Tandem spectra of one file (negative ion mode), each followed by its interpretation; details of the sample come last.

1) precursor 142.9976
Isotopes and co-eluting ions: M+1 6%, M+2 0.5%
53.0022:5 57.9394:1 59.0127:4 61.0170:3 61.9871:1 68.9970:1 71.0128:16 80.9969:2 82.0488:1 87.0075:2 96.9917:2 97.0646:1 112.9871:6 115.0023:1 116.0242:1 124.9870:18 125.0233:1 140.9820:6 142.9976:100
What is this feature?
Composition C5H3O5-; not identified further. Retention 578 s. CE 30.

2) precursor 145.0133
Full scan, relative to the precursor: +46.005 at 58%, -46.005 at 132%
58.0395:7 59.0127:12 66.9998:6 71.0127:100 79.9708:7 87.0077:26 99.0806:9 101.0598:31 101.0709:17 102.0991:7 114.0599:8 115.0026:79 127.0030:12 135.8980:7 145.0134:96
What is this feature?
Assigned ions: 115.0026 C4H3O4-, 87.0077 C3H3O3-, 71.0127 C3H3O2-. Composition C5H5O5-; not identified further. Retention 581 s. CE 30.

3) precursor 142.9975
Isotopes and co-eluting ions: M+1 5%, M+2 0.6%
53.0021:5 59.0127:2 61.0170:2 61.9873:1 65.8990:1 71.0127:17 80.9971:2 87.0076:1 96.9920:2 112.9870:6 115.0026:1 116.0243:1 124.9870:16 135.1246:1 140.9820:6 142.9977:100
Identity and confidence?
Fragment formulas: 112.9870 C4HO4-, 71.0127 C3H3O2-, 59.0127 C2H3O2-, 53.0021 C3HO-. Composition C5H3O5-; not identified further. Retention 582 s. CE 30.

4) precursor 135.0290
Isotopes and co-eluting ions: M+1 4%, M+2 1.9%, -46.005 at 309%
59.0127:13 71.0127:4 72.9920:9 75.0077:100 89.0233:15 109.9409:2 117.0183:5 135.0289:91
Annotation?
Main product ions: 117.0183 C4H5O4-, 89.0233 C3H5O3-, 75.0077 C2H3O3-, 72.9920 C2HO3-, 59.0127 C2H3O2-. Composition C4H7O5-; not identified further. Retention 584 s. CE 30.

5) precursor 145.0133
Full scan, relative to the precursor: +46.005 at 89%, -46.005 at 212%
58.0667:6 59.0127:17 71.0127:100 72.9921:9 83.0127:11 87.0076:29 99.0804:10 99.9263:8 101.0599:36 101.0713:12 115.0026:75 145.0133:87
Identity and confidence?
Peaks explained: 115.0026 C4H3O4-, 87.0076 C3H3O3-, 83.0127 C4H3O2-, 72.9921 C2HO3-, 71.0127 C3H3O2-, 59.0127 C2H3O2-. Composition C5H5O5-; not identified further. Retention 585 s. CE 30.

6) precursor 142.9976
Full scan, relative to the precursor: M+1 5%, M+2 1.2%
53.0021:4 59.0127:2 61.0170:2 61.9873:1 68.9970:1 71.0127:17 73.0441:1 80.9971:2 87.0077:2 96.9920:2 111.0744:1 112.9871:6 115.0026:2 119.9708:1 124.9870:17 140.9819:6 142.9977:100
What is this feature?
Fragments: 112.9871 C4HO4-, 71.0127 C3H3O2-, 53.0021 C3HO-. Composition C5H3O5-; not identified further. Retention 586 s. CE 30.

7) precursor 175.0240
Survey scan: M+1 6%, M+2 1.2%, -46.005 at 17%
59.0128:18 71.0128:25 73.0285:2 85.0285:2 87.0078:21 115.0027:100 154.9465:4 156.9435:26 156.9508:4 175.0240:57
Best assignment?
Peaks explained: 115.0027 C4H3O4-, 87.0078 C3H3O3-, 85.0285 C4H5O2-, 73.0285 C3H5O2-, 71.0128 C3H3O2-, 59.0128 C2H3O2-. [M-H]-, C6H8O6, O=C1OC(C(O)CO)C(O)=C1O, Ascorbic acid [level 2] Could also be OCC(O)c1oc(O)c(O)c1O. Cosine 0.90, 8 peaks. Retention 586 s. CE 30.

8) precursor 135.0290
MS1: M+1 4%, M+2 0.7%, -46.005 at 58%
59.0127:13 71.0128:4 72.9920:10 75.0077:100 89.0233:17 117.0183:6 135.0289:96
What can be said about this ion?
Fragment formulas: 117.0183 C4H5O4-, 89.0233 C3H5O3-, 75.0077 C2H3O3-, 72.9920 C2HO3-, 71.0128 C3H3O2-, 59.0127 C2H3O2-. Composition C4H7O5-; not identified further. Class: Organooxygen compounds. Retention 587 s. CE 30.

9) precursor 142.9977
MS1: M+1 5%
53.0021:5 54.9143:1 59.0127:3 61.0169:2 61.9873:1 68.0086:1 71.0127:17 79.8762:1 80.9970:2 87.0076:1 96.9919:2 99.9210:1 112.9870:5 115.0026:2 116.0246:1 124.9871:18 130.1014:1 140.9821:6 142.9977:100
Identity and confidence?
Fragments: 112.9870 C4HO4-, 96.9919 C4HO3-, 80.9970 C4HO2-, 71.0127 C3H3O2-, 59.0127 C2H3O2-, 53.0021 C3HO-. Composition C5H3O5-; not identified further. Retention 590 s. CE 30.

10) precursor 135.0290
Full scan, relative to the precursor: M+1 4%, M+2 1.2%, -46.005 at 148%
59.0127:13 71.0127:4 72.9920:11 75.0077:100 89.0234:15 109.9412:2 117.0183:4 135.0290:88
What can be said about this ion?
Main product ions: 89.0234 C3H5O3-, 75.0077 C2H3O3-, 59.0127 C2H3O2-. Composition C4H7O5-; not identified further. Class: Organooxygen compounds. Retention 591 s. CE 30.

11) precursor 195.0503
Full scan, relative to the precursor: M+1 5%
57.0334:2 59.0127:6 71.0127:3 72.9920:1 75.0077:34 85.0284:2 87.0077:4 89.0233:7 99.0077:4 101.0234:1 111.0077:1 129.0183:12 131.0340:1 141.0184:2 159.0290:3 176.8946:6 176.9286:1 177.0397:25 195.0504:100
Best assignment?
The precursor loses H2O (water) to 177.0397. [M-H]- of C6H12O7. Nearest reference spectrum Gluconic acid, O=C(O)C(O)C(O)C(O)C(O)CO; the fit is partial, so an isomer is as likely. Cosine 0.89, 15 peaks. Retention 593 s. CE 30.

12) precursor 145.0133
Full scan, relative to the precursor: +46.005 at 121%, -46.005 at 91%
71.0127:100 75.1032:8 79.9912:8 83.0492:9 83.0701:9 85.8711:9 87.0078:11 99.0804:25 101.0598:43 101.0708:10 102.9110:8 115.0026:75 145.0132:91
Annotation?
Fragment formulas: 115.0026 C4H3O4-, 87.0078 C3H3O3-, 71.0127 C3H3O2-. Composition C5H5O5-; not identified further. Retention 596 s. CE 30.

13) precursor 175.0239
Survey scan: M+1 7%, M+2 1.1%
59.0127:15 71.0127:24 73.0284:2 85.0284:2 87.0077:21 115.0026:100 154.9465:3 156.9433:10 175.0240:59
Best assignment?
Level 2: Ascorbic acid | C6H8O6 | [M-H]- | C1(O)=C(O)C(=O)OC1C(O)CO Alternative with the same formula: OCC(O)c1oc(O)c(O)c1O. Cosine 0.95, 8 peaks. Retention 597 s. CE 30.

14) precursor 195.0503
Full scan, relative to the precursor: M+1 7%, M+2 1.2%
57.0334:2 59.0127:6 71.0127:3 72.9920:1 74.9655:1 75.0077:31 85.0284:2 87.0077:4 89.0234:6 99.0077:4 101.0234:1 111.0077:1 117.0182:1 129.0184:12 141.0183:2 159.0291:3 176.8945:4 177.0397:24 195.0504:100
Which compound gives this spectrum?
The precursor loses H2O (water) to 177.0397. Formula C6H12O7, ion [M-H]-. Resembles Gluconic acid (C(O)C(O)C(O)C(O)C(O)C(=O)O) but not peak for peak; possibly an isomer. (Organic oxygen compounds / Organooxygen compounds). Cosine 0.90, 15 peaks. Retention 600 s. CE 30.

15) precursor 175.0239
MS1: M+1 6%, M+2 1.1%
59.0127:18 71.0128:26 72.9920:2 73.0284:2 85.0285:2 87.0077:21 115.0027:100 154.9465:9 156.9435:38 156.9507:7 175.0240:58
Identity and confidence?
Level 2: Ascorbic acid | C6H8O6 | [M-H]- | O=C1OC(C(O)CO)C(O)=C1O Could also be OCC(O)c1oc(O)c(O)c1O. (Organoheterocyclic compounds > Dihydrofurans). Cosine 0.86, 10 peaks. Retention 601 s. CE 30.

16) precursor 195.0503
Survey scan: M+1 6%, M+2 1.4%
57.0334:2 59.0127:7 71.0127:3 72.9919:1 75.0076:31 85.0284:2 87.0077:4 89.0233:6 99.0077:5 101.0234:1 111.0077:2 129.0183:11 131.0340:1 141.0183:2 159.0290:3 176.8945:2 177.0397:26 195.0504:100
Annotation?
Fragments: 177.0397 C6H9O6-, 129.0183 C5H5O4-, 75.0076 C2H3O3-. Formula C6H12O7, ion [M-H]-. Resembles Gluconic acid (O=C(O)C(O)C(O)C(O)C(O)CO) but not peak for peak; possibly an isomer. A positional isomer or stereoisomer could give the same spectrum. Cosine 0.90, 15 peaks. Retention 603 s. CE 30.

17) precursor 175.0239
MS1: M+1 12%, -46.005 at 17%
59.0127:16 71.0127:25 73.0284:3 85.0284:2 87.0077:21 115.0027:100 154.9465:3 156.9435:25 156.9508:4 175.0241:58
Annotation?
Ascorbic acid, C6H8O6, [M-H]-, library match (level 2). SMILES O=C1OC(C(O)CO)C(O)=C1O The spectrum does not separate it from OCC(O)c1oc(O)c(O)c1O. Class: Organoheterocyclic compounds / Dihydrofurans. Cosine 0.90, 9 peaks. Retention 605 s. CE 30.

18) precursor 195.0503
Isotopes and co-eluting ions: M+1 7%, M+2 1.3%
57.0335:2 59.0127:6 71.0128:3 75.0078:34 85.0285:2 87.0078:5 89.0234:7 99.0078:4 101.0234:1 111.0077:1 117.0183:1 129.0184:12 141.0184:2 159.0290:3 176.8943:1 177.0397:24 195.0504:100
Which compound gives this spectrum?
Losses: H2O (water) to 177.0397. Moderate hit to Gluconic acid, O=C(O)C(O)C(O)C(O)C(O)CO; C6H12O7 as [M-H]-. The formula is firmer than the structure. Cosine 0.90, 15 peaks. Retention 607 s. CE 30.

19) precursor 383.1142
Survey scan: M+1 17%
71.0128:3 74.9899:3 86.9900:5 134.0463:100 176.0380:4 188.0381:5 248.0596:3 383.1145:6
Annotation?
Marker ions: 134.0463 deprotonated adenine. Level 2: S-adenosylhomocysteine | C14H20N6O5S | [M-H]- | Nc1ncnc2c1ncn2C1OC(CSCCC(N)C(=O)O)C(O)C1O No standard was run, so an isomer is possible. Class: Nucleosides, nucleotides, and analogues / 5-deoxyribonucleosides. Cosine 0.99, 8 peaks. Retention 609 s. CE 30.

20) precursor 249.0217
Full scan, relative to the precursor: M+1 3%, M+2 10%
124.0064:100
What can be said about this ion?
Composition C4H13N2O6S2-; not identified further. Class: Organic sulfonic acids and derivatives. Another ion of the same compound would help confirm this. Retention 609 s. CE 30.

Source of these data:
Species: Mus musculus
Mass spectrometer: Thermo Q Exactive HF-X Orbitrap
Preparation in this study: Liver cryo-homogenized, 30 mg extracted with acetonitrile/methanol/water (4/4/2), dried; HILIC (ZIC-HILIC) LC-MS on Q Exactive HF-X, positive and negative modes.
Extract: acetonitrile/methanol/water 4/4/2
Genotype: hepatic Pptc7 knockout
Method: HILIC negative mode
Material: Liver
Treatment: fasting 18 h
Dataset: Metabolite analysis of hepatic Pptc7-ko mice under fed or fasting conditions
